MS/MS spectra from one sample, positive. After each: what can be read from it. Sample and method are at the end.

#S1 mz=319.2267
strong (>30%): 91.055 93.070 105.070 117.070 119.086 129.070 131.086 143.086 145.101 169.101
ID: The ion is C20H31O3+. Confidence 1.00. tR 6.1 min.
Chance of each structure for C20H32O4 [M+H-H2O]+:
CCCCCC(=O)CC1C(O)CC2CC(=CCCCC(=O)O)CC21 0.07
Prostaglandin F2-alpha 1,15-lactone, CCCCCC1C=CC2C(O)CC(O)C2CC=CCCCC(=O)O1 0.04
none of these 0.89

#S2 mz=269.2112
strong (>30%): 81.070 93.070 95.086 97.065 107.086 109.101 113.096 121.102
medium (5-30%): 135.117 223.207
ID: The ion is C16H29O3+. Confidence 0.94. tR 6.7 min.

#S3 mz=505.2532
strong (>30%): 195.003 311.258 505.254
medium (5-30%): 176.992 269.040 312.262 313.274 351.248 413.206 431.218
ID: Lipid LPG 16:1 (C22H43O9P, [M+Na]+); chains and positions are not fixed. Confidence 0.95. tR 7.4 min.

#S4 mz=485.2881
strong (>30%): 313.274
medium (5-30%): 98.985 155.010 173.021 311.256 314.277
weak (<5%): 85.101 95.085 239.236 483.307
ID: LPG 16:0, C22H45O9P, [M+H]+ (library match). tR 7.6 min.

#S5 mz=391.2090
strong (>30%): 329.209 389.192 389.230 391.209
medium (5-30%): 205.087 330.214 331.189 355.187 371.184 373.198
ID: C20H32NaO6+; most likely C20H32O6 as [M+Na]+. No structure assigned. Confidence 0.95. tR 5.8 min.

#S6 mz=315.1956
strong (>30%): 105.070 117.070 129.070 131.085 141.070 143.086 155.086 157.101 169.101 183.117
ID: The ion is C20H27O3+. Confidence 1.00. tR 5.9 min.

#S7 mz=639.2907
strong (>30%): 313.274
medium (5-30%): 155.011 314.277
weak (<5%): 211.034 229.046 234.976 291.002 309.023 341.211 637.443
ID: Unassigned. tR 7.5 min.

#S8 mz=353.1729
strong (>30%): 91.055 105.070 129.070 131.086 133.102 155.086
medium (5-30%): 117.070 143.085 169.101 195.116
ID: Precursor ion composition C22H25O4+; no structure assigned. tR 6.5 min.

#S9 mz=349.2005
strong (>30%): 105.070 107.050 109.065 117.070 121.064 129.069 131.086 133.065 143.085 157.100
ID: C20H29O5+; most likely C20H28O5 as [M+H]+. No structure assigned. Confidence 0.72. tR 5.4 min.
Chance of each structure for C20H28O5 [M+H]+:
CCC=CCC1C(=O)C=CC1(CCCCC1CCC(=O)O1)OC(C)=O 0.05
none of these 0.95

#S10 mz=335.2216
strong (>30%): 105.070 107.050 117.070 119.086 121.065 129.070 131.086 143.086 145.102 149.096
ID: C20H31O4+; most likely C20H30O4 as [M+H]+. No structure assigned. Confidence 0.75. tR 6.3 min.
Chance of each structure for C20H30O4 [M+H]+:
Prostaglandin J2, CCCCCC(O)C=CC1C(=O)C=CC1CC=CCCCC(=O)O 0.23
none of these 0.77

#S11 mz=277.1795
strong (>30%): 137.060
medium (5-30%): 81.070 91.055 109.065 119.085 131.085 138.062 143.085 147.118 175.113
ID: The ion is C17H25O3+. Confidence 1.00. tR 5.8 min.

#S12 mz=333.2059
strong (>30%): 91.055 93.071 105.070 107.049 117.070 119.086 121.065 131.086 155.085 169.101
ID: C20H29O4+; most likely C20H28O4 as [M+H]+. No structure assigned. Confidence 0.73. tR 5.9 min.

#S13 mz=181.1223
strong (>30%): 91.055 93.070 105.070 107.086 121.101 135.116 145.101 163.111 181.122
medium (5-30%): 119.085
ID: C11H16O2, [M+H]+: Dihydroactinidiolide or an isomer (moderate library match). CC1(C)CCCC2(C)OC(=O)C=C12. tR 5.5 min.

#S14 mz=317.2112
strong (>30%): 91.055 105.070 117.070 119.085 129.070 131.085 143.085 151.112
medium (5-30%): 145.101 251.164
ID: The ion is C20H29O3+. Confidence 1.00. tR 6.2 min.

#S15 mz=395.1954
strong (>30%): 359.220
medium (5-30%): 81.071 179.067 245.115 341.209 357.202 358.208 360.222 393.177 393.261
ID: C20H33ClNaO4+; most likely C20H33ClO4 as [M+Na]+. No structure assigned. Confidence 0.94. tR 6.6 min.

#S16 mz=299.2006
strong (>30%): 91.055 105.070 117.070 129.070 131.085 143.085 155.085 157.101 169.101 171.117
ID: The ion is C20H27O2+. Confidence 1.00. tR 5.8 min.

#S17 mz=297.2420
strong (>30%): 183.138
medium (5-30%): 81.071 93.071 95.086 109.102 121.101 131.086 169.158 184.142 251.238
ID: The ion is C18H33O3+. Confidence 0.99. tR 7.4 min.

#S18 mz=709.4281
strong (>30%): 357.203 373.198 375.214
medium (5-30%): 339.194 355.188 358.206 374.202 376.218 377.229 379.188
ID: No confident match or formula. tR 5.8 min.

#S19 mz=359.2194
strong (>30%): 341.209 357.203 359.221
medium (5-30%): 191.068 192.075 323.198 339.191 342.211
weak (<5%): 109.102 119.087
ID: C20H32NaO4+; most likely C20H32O4 as [M+Na]+. No structure assigned. Confidence 0.99. tR 6.0 min.
Chance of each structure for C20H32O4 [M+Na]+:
Prostaglandin F2-alpha 1,15-lactone, CCCCCC1C=CC2C(O)CC(O)C2CC=CCCCC(=O)O1 0.13
11-deoxy Prostaglandin E2, CCCCCC(O)C=CC1CCC(=O)C1CC=CCCCC(=O)O 0.06
CC(C)=CCCC(=CCCC(C)=CCCC(=CCO)CO)C(=O)O 0.06
none of these 0.75

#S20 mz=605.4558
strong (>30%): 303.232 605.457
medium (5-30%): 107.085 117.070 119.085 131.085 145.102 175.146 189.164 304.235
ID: The ion is C40H61O4+. Confidence 1.00. tR 7.2 min.

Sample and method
Species: Gracilaria
Acquired on: maXis
Preparation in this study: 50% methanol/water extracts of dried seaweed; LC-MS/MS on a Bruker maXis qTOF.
Run details: extract: 50% methanol/water; material: seaweed thallus
Study: Macroalgae samples from Kona, HI
